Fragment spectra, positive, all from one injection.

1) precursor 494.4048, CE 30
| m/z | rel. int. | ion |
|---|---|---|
| 54.934 | 42 |  |
| 57.070 | 11 | C4H9+ |
| 70.065 | 55 | C4H8N+ |
| 72.081 | 8 |  |
| 84.081 | 14 | C5H10N+ |
| 86.096 | 20 | C5H12N+ |
| 89.060 | 16 |  |
| 114.091 | 17 | C6H12NO+ |
| 176.128 | 10 | C8H18NO3+ |
| 190.144 | 10 | C9H20NO3+ |
| 212.237 | 12 | C14H30N+ |
| 229.122 | 16 |  |
| 229.126 | 21 |  |
| 229.130 | 26 |  |
| 229.133 | 14 |  |
| 229.138 | 12 |  |
| 238.253 | 10 | C16H32N+ |
| 300.290 | 31 | C18H38NO2+ |
| 344.316 | 200 | C20H42NO3+ |
| 388.342 | 144 | C22H46NO4+ |
| 432.369 | 12 | C24H50NO5+ loss of C2H6O2 |
| 494.405 | 999 | precursor |
Interpretation: Ion C26H56NO7+, likely [M+H]+ of C26H55NO7; structure open.
Candidates for C26H55NO7 [M+H]+, with the chance of each: CCCCCCCCCCCCN(CCOCCOCCO)CCOCCOCCOCCO (in silico): 0.22; something else: 0.78

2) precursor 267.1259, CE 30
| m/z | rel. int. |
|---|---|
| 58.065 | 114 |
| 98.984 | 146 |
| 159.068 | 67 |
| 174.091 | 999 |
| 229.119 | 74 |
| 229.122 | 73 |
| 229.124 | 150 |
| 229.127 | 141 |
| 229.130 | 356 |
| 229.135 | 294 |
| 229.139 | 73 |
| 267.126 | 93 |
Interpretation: No annotation.

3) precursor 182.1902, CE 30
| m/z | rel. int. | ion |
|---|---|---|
| 83.086 | 139 | C6H11+ loss of C6H13N |
| 100.112 | 116 | C6H14N+ loss of C6H10 |
| 182.190 | 999 | precursor |
Interpretation: Composition C12H24N+; not identified further.

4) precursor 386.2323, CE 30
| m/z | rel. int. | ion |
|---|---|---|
| 58.065 | 173 | C3H8N+ |
| 84.081 | 87 | C5H10N+ |
| 102.091 | 105 | C5H12NO+ |
| 135.080 | 45 | C9H11O+ |
| 173.096 | 18 | C12H13O+ |
| 191.107 | 84 | C12H15O2+ |
| 229.125 | 49 |  |
| 386.232 | 999 | precursor |
Interpretation: Ion C23H32NO4+, likely [M+H]+ of C23H31NO4; structure open.
Candidates for C23H31NO4 [M+H]+, with the chance of each: CN(C)CC(O)COc1ccc(C(C)(C)c2ccc(OCC3CO3)cc2)cc1: 0.27; CCC(=O)OC(COc1ccccc1CCc1cccc(OC)c1)CN(C)C: 0.05; CCC(=O)OC(COc1ccccc1CCc1ccc(OC)cc1)CN(C)C: 0.03; something else: 0.65

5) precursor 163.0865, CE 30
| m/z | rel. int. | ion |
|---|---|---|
| 54.034 | 65 | C3H4N+ |
| 60.044 | 37 |  |
| 81.045 | 42 | C4H5N2+ loss of C5H6O |
| 104.049 | 109 | C7H6N+ loss of C2H5NO |
| 121.076 | 999 | C7H9N2+ loss of C2H2O |
| 122.060 | 37 |  |
| 122.071 | 103 |  |
| 136.087 | 44 |  |
| 163.087 | 450 | precursor |
Interpretation: Ion C9H11N2O+, likely [M+H]+ of C9H10N2O; structure open.
Candidates for C9H10N2O [M+H]+, with the chance of each: N-[amino(phenyl)methylidene]acetamide, CC(=O)N=C(N)c1ccccc1: 0.06; N-[(E)-benzylideneamino]acetamide, CC(=O)NN=Cc1ccccc1: 0.05; something else: 0.89

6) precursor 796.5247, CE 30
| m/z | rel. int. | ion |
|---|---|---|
| 86.096 | 188 | C5H12N+ |
| 120.966 | 55 |  |
| 125.000 | 122 |  |
| 164.008 | 34 |  |
| 184.073 | 999 |  |
| 185.077 | 57 |  |
| 229.120 | 35 |  |
| 229.133 | 159 |  |
| 229.136 | 86 |  |
| 655.505 | 51 | C43H68NaO3+ |
| 753.483 | 35 |  |
| 796.524 | 699 | precursor |
Interpretation: Composition C45H76NNaO7P+; not identified further. Class: Glycerophospholipids. Another ion of the same compound would help confirm this.

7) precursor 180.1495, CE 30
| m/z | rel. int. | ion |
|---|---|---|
| 111.092 | 60 | C6H11N2+ loss of C4H7N |
| 120.081 | 113 | C8H10N+ loss of C2H8N2 |
| 163.123 | 68 | C10H15N2+ loss of NH3 |
| 180.149 | 999 | precursor |
Interpretation: Ion C10H18N3+, likely [M+H]+ of C10H17N3; structure open.
Candidates for C10H17N3 [M+H]+, with the chance of each: N'-(2-pyridin-4-ylpropyl)ethane-1,2-diamine, CC(CNCCN)c1ccncc1: 0.26; CN1CCc2cc(CN)[nH]c2CC1: 0.09; something else: 0.65

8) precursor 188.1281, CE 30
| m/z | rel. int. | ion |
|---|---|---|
| 69.033 | 153 | C4H5O+ |
| 79.054 | 96 | C6H7+ |
| 107.085 | 107 | C8H11+ loss of CH7NO3 |
| 188.128 | 999 | precursor |
Interpretation: Composition C9H18NO3+; not identified further.

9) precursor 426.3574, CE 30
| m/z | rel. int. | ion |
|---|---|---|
| 60.081 | 84 | C3H10N+ |
| 85.028 | 778 | C4H5O2+ |
| 144.102 | 25 |  |
| 229.127 | 42 |  |
| 229.130 | 48 |  |
| 229.133 | 30 |  |
| 426.358 | 999 | precursor |
Interpretation: Composition C25H48NO4+; not identified further. Class: Fatty Acyls.

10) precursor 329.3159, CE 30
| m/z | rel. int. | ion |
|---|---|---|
| 57.070 | 51 | C4H9+ |
| 129.018 | 96 |  |
| 157.013 | 60 |  |
| 229.130 | 204 |  |
| 229.133 | 136 |  |
| 268.263 | 999 | C17H34NO+ loss of C2H7NO |
| 329.316 | 592 | precursor |
Interpretation: Ion C19H41N2O2+, likely [M+H]+ of C19H40N2O2; structure open.
Candidates for C19H40N2O2 [M+H]+, with the chance of each: N,N-dimethyl-3-(tetradecanoylamino)propan-1-amine oxide, CCCCCCCCCCCCCC(=O)NCCC[N+](C)(C)[O-]: 0.44; something else: 0.56

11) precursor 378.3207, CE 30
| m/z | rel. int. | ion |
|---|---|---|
| 58.065 | 23 | C3H8N+ |
| 70.065 | 50 | C4H8N+ |
| 72.081 | 15 | C4H10N+ |
| 86.060 | 14 | C4H8NO+ |
| 88.076 | 21 | C4H10NO+ |
| 118.086 | 15 | C5H12NO2+ |
| 132.102 | 99 | C6H14NO2+ |
| 146.118 | 22 | C7H16NO2+ |
| 210.134 | 15 | C8H20NO5+ |
| 228.232 | 17 | C14H30NO+ |
| 229.120 | 36 |  |
| 229.124 | 43 |  |
| 229.126 | 62 |  |
| 229.130 | 24 |  |
| 229.135 | 58 |  |
| 229.138 | 43 |  |
| 229.140 | 21 |  |
| 242.248 | 36 | C15H32NO+ |
| 272.258 | 180 | C16H34NO2+ |
| 286.274 | 185 | C17H36NO2+ loss of C3H8O3 |
| 316.285 | 84 | C18H38NO3+ loss of C2H6O2 |
| 378.321 | 999 | precursor |
Interpretation: Composition C20H44NO5+; not identified further.

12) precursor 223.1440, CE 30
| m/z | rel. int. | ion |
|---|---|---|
| 57.070 | 48 | C4H9+ |
| 108.068 | 39 | C6H8N2+• |
| 109.076 | 54 | C6H9N2+ |
| 149.023 | 77 |  |
| 177.139 | 155 | C11H17N2+ loss of CH2O2 |
| 223.144 | 999 | precursor |
Interpretation: Composition C12H19N2O2+; not identified further.

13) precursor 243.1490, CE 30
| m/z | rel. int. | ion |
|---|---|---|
| 93.070 | 73 | C7H9+ |
| 103.054 | 33 |  |
| 105.070 | 286 | C8H9+ |
| 121.065 | 999 | C8H9O+ |
| 123.092 | 237 | C7H11N2+ |
| 229.119 | 38 |  |
| 229.125 | 120 |  |
| 229.127 | 95 |  |
| 229.130 | 176 |  |
| 229.134 | 142 |  |
| 229.136 | 46 |  |
| 229.141 | 50 |  |
| 243.149 | 519 | precursor |
Interpretation: Composition C15H19N2O+; not identified further.

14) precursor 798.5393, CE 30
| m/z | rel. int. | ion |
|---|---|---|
| 86.096 | 29 | C5H12N+ |
| 91.054 | 26 | C7H7+ |
| 95.085 | 23 | C7H11+ |
| 120.966 | 120 |  |
| 164.008 | 45 | C2H8NNaO4P+ |
| 184.073 | 179 |  |
| 229.126 | 76 |  |
| 229.130 | 146 |  |
| 307.299 | 23 | C21H39O+ |
| 487.224 | 28 |  |
| 657.519 | 88 |  |
| 755.498 | 52 | C43H73NaO7P+ loss of C2H5N |
| 798.540 | 999 | precursor |
Interpretation: Composition C45H78NNaO7P+; not identified further. Class: Glycerophospholipids. Another ion of the same compound would help confirm this.

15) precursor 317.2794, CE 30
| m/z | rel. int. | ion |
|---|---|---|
| 57.070 | 43 | C4H9+ |
| 70.065 | 53 | C4H8N+ |
| 71.085 | 28 | C5H11+ |
| 88.039 | 117 | C3H6NO2+ |
| 88.076 | 117 | C4H10NO+ |
| 102.091 | 98 | C5H12NO+ |
| 229.120 | 49 |  |
| 229.122 | 110 |  |
| 229.126 | 88 |  |
| 229.129 | 42 |  |
| 229.134 | 33 |  |
| 229.137 | 101 |  |
| 229.139 | 73 |  |
| 230.248 | 93 | C14H32NO+ loss of C3H5NO2 |
| 256.263 | 620 | C16H34NO+ loss of CH3NO2 |
| 317.280 | 999 | precursor |
Interpretation: Composition C17H37N2O3+; not identified further.
Candidates for C17H36N2O3 [M+H]+, with the chance of each: CCCCCCCCCCCCN(CCO)CCOC(N)=O (in silico): 0.11; something else: 0.89

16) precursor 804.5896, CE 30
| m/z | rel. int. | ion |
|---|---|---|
| 86.096 | 142 | C5H12N+ |
| 89.060 | 44 |  |
| 91.054 | 44 | C7H7+ |
| 105.070 | 153 | C8H9+ |
| 125.000 | 102 | C2H6O4P+ |
| 184.073 | 741 | C5H15NO4P+ |
| 229.130 | 442 |  |
| 413.305 | 57 | C27H41O3+ |
| 663.570 | 37 | C45H75O3+ |
| 787.466 | 52 |  |
| 804.591 | 999 | precursor |
Interpretation: Best ion formula, uncertain: C47H83NO7P+.

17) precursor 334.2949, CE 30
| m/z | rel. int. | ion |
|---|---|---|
| 56.049 | 17 | C3H6N+ |
| 57.070 | 16 | C4H9+ |
| 58.065 | 28 | C3H8N+ |
| 71.086 | 8 | C5H11+ |
| 74.060 | 18 | C3H8NO+ |
| 86.060 | 24 | C4H8NO+ |
| 88.076 | 92 | C4H10NO+ |
| 104.070 | 18 | C4H10NO2+ |
| 132.102 | 26 | C6H14NO2+ |
| 137.107 | 18 |  |
| 162.112 | 12 | C7H16NO3+ |
| 166.107 | 22 | C6H16NO4+ |
| 228.232 | 31 | C14H30NO+ |
| 229.122 | 9 |  |
| 229.125 | 15 |  |
| 229.130 | 22 |  |
| 229.134 | 18 |  |
| 229.138 | 12 |  |
| 242.248 | 173 | C15H32NO+ loss of C3H8O3 |
| 286.274 | 58 | C17H36NO2+ loss of CH4O2 |
| 316.285 | 12 | C18H38NO3+ loss of H2O |
| 334.295 | 999 | precursor |
Interpretation: Composition C18H40NO4+; not identified further. Class: Organonitrogen compounds.

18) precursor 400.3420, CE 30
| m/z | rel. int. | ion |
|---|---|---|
| 60.081 | 93 | C3H10N+ |
| 85.028 | 968 | C4H5O2+ |
| 229.126 | 45 |  |
| 229.130 | 48 |  |
| 229.134 | 40 |  |
| 229.137 | 35 |  |
| 341.269 | 48 | C20H37O4+ loss of C3H9N |
| 400.342 | 999 | precursor |
Interpretation: Composition C23H46NO4+; not identified further. Class: Fatty Acyls.

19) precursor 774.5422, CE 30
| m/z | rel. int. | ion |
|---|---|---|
| 81.070 | 108 | C6H9+ |
| 86.061 | 44 |  |
| 91.054 | 132 | C7H7+ |
| 93.070 | 107 | C7H9+ |
| 95.085 | 75 | C7H11+ |
| 105.070 | 59 | C8H9+ |
| 107.085 | 36 | C8H11+ |
| 117.070 | 36 | C9H9+ |
| 119.086 | 62 | C9H11+ |
| 121.101 | 34 | C9H13+ |
| 131.085 | 51 | C10H11+ |
| 133.101 | 37 | C10H13+ |
| 184.074 | 98 | C5H15NO4P+ |
| 229.115 | 77 |  |
| 229.121 | 103 |  |
| 229.138 | 158 |  |
| 292.300 | 68 | C20H38N+ |
| 385.274 | 514 | C25H37O3+ |
| 390.277 | 342 | C20H41NO4P+ |
| 508.282 | 44 | C27H43NO6P+ |
| 633.523 | 168 | C43H69O3+ |
| 774.542 | 999 | precursor |
Interpretation: Composition C45H77NO7P+; not identified further. Class: Glycerophospholipids.

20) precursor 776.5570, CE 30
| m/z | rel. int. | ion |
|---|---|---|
| 83.085 | 38 | C6H11+ |
| 89.060 | 50 |  |
| 91.054 | 116 | C7H7+ |
| 93.070 | 113 | C7H9+ |
| 95.085 | 73 | C7H11+ |
| 97.101 | 35 | C7H13+ |
| 105.070 | 161 | C8H9+ |
| 107.085 | 42 | C8H11+ |
| 117.070 | 50 | C9H9+ |
| 119.085 | 59 | C9H11+ |
| 131.085 | 66 | C10H11+ |
| 133.101 | 43 | C10H13+ |
| 184.073 | 41 | C5H15NO4P+ |
| 229.119 | 85 |  |
| 229.130 | 285 |  |
| 229.135 | 376 |  |
| 385.273 | 339 | C25H37O3+ |
| 387.288 | 157 | C25H39O3+ |
| 390.276 | 91 | C20H41NO4P+ |
| 392.292 | 229 | C20H43NO4P+ |
| 635.540 | 253 | C43H71O3+ |
| 776.557 | 999 | precursor |
Interpretation: Composition C45H79NO7P+; not identified further. Class: Glycerophospholipids.
